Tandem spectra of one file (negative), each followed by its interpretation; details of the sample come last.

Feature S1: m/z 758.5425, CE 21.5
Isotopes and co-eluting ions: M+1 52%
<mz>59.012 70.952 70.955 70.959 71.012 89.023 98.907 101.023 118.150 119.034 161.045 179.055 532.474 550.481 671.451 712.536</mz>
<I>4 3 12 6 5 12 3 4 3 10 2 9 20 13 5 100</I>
<ion>"" "" "" "" "" "" "" "" "" "" "" "C6H11O6-" "C34H62NO3-" "" "" "C40H74NO9-"</ion>
Identity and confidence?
The ion is C41H76NO11-. Likely class: Sphingolipids. RT 653 s.

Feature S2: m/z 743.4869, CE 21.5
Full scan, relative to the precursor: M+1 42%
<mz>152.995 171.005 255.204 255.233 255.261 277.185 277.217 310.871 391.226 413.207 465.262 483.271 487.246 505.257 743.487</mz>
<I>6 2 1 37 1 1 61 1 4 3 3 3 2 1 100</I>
<ion>"" "" "" "C16H31O2-" "" "" "C18H29O2-" "" "C19H36O6P-" "" "C22H42O8P-" "" "" "" "precursor"</ion>
Best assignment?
Lipid: PG 16:0_18:3 (C40H73O10P, [M-H]-). Double-bond positions are not determined. RT 658 s.

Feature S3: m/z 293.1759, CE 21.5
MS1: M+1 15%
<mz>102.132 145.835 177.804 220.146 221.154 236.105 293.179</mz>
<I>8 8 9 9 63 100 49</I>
<ion>"" "" "" "" "C14H21O2-" "C13H16O4-•" "precursor"</ion>
What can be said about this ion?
C17H25O4-; most likely C17H26O4 as [M-H]-. No structure assigned. RT 659 s.
Candidates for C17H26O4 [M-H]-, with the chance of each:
- CC(C)(C)C1=CC(O)(CCC(=O)O)C=C(C(C)(C)C)C1=O (0.36)
- CCOC(=O)C1=CC(O)(C(C)(C)C)C(=O)C(C(C)(C)C)=C1 (0.04)
- (3,5-ditert-butyl-4-hydroxyphenyl) 3-hydroxypropanoate, CC(C)(C)c1cc(OC(=O)CCO)cc(C(C)(C)C)c1O (0.04)
- something else (0.56)

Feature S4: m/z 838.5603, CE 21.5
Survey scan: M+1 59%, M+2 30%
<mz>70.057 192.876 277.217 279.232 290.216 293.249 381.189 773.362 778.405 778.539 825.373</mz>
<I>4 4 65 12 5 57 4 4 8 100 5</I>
<ion>"" "" "C18H29O2-" "C18H31O2-" "" "C19H33O2-" "" "" "" "C44H77NO8P-" ""</ion>
What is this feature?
Head-group and chain ions give phosphatidylcholine: PC 18:3_19:2, C45H80NO8P, [M+HCOO]-. Double-bond positions are not determined. RT 660 s.

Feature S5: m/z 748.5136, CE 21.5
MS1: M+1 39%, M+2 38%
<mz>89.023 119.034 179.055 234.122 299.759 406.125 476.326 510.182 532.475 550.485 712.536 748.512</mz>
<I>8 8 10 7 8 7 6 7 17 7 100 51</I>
<ion>"" "" "" "" "" "" "" "" "C34H62NO3-" "C34H64NO4-" "C40H74NO9-" "precursor"</ion>
Identity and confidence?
C40H75ClNO9-; most likely C40H75NO9 as [M+Cl]-. No structure assigned. Likely class: Sphingolipids. RT 662 s.

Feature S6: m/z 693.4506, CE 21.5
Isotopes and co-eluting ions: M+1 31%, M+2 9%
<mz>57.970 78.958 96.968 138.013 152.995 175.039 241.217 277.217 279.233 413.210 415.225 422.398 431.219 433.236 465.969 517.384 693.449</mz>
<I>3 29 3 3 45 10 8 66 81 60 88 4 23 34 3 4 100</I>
<ion>"" "" "" "" "" "C3H12O6P-" "C15H29O2-" "C18H29O2-" "C18H31O2-" "C21H34O6P-" "C21H36O6P-" "" "" "C21H38O7P-" "" "" "precursor"</ion>
Which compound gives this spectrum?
Fragments are those of a phosphatidic acid. Mass fits PA 18:2_18:3, C39H67O8P, as [M-H]-. RT 662 s.

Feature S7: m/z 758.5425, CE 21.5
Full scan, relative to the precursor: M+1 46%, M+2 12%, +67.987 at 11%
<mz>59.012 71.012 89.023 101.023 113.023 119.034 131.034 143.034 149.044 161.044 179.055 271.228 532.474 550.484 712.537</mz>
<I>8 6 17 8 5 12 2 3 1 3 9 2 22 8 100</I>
<ion>"" "" "" "" "" "" "" "" "" "" "C6H11O6-" "" "C34H62NO3-" "C34H64NO4-" "C40H74NO9-"</ion>
What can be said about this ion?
The ion is C41H76NO11-. Likely class: Sphingolipids. RT 663 s.

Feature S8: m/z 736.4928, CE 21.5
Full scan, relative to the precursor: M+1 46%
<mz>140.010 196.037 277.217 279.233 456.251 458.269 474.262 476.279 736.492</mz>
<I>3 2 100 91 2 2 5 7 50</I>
<ion>"" "" "C18H29O2-" "C18H31O2-" "" "" "C23H41NO7P-" "C23H43NO7P-" "precursor"</ion>
Annotation?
PE 18:2_18:3, C41H72NO8P, [M-H]-; phosphatidylethanolamine by its class-specific fragments. RT 664 s.

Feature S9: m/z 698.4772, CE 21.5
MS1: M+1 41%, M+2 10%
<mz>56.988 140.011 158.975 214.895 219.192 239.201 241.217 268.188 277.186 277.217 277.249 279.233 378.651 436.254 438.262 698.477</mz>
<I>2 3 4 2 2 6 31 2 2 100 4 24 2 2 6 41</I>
<ion>"" "" "" "" "" "C15H27O2-" "C15H29O2-" "" "" "C18H29O2-" "" "C18H31O2-" "" "" "C20H41NO7P-" "precursor"</ion>
Best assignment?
[M-H]- of PE 15:0_18:3, C38H70NO8P (rule-based lipid annotation). Chain lengths come from the fragments; sn-positions and double-bond positions are open. RT 666 s.

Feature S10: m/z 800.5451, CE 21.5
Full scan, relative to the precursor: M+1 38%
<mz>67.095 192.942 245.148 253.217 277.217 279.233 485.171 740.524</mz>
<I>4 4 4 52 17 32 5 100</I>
<ion>"" "" "" "C16H29O2-" "C18H29O2-" "C18H31O2-" "" "C41H75NO8P-"</ion>
What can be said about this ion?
phosphatidylcholine; PC 16:1_18:2; C42H78NO8P; [M+HCOO]-. Double-bond positions are not determined. RT 667 s.

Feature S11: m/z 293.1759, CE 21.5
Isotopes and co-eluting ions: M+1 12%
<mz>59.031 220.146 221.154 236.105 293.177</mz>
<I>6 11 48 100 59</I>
<ion>"" "C14H20O2-•" "C14H21O2-" "C13H16O4-•" "precursor"</ion>
Annotation?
C17H25O4-; most likely C17H26O4 as [M-H]-. No structure assigned. RT 670 s.
Candidates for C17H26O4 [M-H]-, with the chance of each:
- CC(C)(C)C1=CC(O)(CCC(=O)O)C=C(C(C)(C)C)C1=O (0.37)
- CCOC(=O)C1=CC(O)(C(C)(C)C)C(=O)C(C(C)(C)C)=C1 (0.04)
- (3,5-ditert-butyl-4-hydroxyphenyl) 3-hydroxypropanoate, CC(C)(C)c1cc(OC(=O)CCO)cc(C(C)(C)C)c1O (0.04)
- something else (0.55)

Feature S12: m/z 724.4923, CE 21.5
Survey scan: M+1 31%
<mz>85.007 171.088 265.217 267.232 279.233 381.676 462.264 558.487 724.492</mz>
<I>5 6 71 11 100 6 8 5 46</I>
<ion>"H6O3P-" "" "C17H29O2-" "C17H31O2-" "C18H31O2-" "" "" "" "precursor"</ion>
What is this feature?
C40H71NO8P-; most likely C40H72NO8P as [M-H]-. No structure assigned. Likely class: Glycerophospholipids. RT 670 s.

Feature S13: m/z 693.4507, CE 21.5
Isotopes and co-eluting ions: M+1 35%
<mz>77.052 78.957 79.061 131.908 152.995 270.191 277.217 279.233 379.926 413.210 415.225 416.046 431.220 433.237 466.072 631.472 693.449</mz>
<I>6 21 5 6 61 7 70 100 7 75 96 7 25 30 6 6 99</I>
<ion>"" "" "" "" "C3H6O5P-" "" "C18H29O2-" "C18H31O2-" "" "C21H34O6P-" "C21H36O6P-" "" "C21H36O7P-" "" "" "" "precursor"</ion>
What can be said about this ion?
Head-group and chain ions give phosphatidic acid: PA 18:2_18:3, C39H67O8P, [M-H]-. Chain lengths come from the fragments; sn-positions and double-bond positions are open. RT 673 s.

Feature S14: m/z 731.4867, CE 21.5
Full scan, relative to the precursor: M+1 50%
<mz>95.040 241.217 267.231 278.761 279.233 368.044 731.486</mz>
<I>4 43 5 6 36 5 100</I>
<ion>"" "C15H29O2-" "" "" "C18H31O2-" "" "precursor"</ion>
Annotation?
C39H72O10P-; most likely C39H73O10P as [M-H]-. No structure assigned. Likely class: Glycerophospholipids. RT 673 s.

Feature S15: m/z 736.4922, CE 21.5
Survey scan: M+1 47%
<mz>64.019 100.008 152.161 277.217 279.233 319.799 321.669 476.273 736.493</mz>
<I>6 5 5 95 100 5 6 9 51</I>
<ion>"C4H2N-" "" "" "C18H29O2-" "C18H31O2-" "" "" "" "precursor"</ion>
Annotation?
C41H71NO8P-; most likely C41H72NO8P as [M-H]-. No structure assigned. Likely class: Glycerophospholipids. RT 675 s.

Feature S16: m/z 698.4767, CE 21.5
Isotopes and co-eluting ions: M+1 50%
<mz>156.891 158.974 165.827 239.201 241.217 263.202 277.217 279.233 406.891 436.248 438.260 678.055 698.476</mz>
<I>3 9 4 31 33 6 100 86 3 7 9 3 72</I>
<ion>"" "" "" "C15H27O2-" "C15H29O2-" "C17H27O2-" "C18H29O2-" "C18H31O2-" "" "" "" "" "precursor"</ion>
What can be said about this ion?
Tentative composition C38H69NO8P-. RT 677 s.

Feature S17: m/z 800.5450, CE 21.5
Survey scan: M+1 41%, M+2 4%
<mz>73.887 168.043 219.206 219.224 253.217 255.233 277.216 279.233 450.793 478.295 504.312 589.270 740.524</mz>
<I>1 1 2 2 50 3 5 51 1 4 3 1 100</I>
<ion>"" "" "" "" "C16H29O2-" "" "C18H29O2-" "C18H31O2-" "" "" "" "" "C41H75NO8P-"</ion>
Identity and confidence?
phosphatidylcholine; PC 16:1_18:2; C42H78NO8P; [M+HCOO]-. Chain lengths come from the fragments; sn-positions and double-bond positions are open. RT 677 s.

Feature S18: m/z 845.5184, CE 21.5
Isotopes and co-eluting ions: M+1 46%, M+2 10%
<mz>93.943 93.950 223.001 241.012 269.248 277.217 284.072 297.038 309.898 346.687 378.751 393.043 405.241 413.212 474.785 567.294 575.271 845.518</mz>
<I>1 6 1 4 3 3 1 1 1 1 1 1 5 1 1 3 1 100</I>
<ion>"" "" "C6H8O7P-" "C6H10O8P-" "C17H33O2-" "C18H29O2-" "" "C9H14O9P-" "" "" "" "" "C20H38O6P-" "C28H29O3-" "" "C26H48O11P-" "" "precursor"</ion>
Best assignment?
Level 3: PI 17:0_18:3 | C44H79O13P | [M-H]-. RT 681 s.

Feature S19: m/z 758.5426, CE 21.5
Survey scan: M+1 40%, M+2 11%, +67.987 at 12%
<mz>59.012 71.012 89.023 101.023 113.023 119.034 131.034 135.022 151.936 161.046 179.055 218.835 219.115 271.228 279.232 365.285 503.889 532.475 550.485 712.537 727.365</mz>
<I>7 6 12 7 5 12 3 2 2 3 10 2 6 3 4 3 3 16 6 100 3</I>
<ion>"" "" "" "" "" "" "" "" "" "" "C6H11O6-" "" "" "" "C18H31O2-" "" "" "" "C34H64NO4-" "C40H74NO9-" ""</ion>
Which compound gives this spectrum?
The ion is C41H76NO11-. Likely class: Sphingolipids. RT 684 s.

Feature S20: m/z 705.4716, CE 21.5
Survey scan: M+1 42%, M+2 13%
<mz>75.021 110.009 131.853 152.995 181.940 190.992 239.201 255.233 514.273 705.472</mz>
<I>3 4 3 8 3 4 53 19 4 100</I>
<ion>"" "" "" "C3H6O5P-" "" "" "C15H27O2-" "C16H31O2-" "" "precursor"</ion>
Annotation?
phosphatidylglycerol (or its isomer BMP); PG 15:1_16:0; C37H71O10P; [M-H]-. RT 684 s.

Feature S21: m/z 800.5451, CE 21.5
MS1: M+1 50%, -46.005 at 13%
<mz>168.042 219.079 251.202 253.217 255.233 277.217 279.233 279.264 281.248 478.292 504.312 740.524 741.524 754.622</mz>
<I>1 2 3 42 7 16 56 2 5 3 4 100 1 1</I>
<ion>"" "" "" "C16H29O2-" "C16H31O2-" "C18H29O2-" "C18H31O2-" "" "C18H33O2-" "" "" "C41H75NO8P-" "" ""</ion>
Identity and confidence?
Head-group and chain ions give phosphatidylcholine: PC 16:1_18:2, C42H78NO8P, [M+HCOO]-. Double-bond positions are not determined. RT 687 s.

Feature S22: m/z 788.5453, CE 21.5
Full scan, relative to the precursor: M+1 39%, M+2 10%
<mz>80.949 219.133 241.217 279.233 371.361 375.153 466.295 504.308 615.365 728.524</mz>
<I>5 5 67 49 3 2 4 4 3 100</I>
<ion>"" "" "C15H29O2-" "C18H31O2-" "" "" "C22H45NO7P-" "" "" "C40H75NO8P-"</ion>
What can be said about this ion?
phosphatidylcholine; PC 15:0_18:2; C41H78NO8P; [M+HCOO]-. RT 688 s.

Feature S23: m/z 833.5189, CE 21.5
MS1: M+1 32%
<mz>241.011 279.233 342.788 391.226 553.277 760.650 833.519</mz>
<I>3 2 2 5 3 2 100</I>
<ion>"C6H10O8P-" "C18H31O2-" "" "C19H36O6P-" "C25H46O11P-" "" "precursor"</ion>
Identity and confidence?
Lipid PI 34:2 (C43H79O13P, [M-H]-); chains and positions are not fixed. RT 688 s.

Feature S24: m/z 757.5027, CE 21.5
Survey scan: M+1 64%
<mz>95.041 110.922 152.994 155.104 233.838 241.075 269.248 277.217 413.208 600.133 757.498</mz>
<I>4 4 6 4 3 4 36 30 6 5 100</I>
<ion>"" "" "" "" "" "" "C17H33O2-" "C18H29O2-" "" "" "precursor"</ion>
Identity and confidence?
Lipid: PG 17:0_18:3 (C41H75O10P, [M-H]-). RT 689 s.

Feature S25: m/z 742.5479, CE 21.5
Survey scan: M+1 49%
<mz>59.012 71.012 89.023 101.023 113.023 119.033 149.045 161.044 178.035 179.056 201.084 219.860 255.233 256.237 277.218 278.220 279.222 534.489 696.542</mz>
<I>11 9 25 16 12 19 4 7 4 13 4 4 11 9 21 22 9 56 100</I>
<ion>"" "" "" "" "" "" "C5H9O5-" "" "" "C6H11O6-" "" "" "C16H31O2-" "" "C18H29O2-" "" "" "C34H64NO3-" "C40H74NO8-"</ion>
Best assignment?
The ion is C41H76NO10-. Likely class: Sphingolipids. RT 694 s.

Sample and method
Organism or sample type: Solanum lycopersicum
Instrument: Thermo Q Exactive Plus Orbitrap
This injection: treatment: hypoxia (48 h waterlogging); method: C30 reversed phase, negative mode; strain: Moneymaker; material: roots; extract: isopropanol/chloroform/methanol lipid extraction; chromatography: Reversed phase; Thermo Accucore C30 (150 x 2.1mm,2.6um)
Data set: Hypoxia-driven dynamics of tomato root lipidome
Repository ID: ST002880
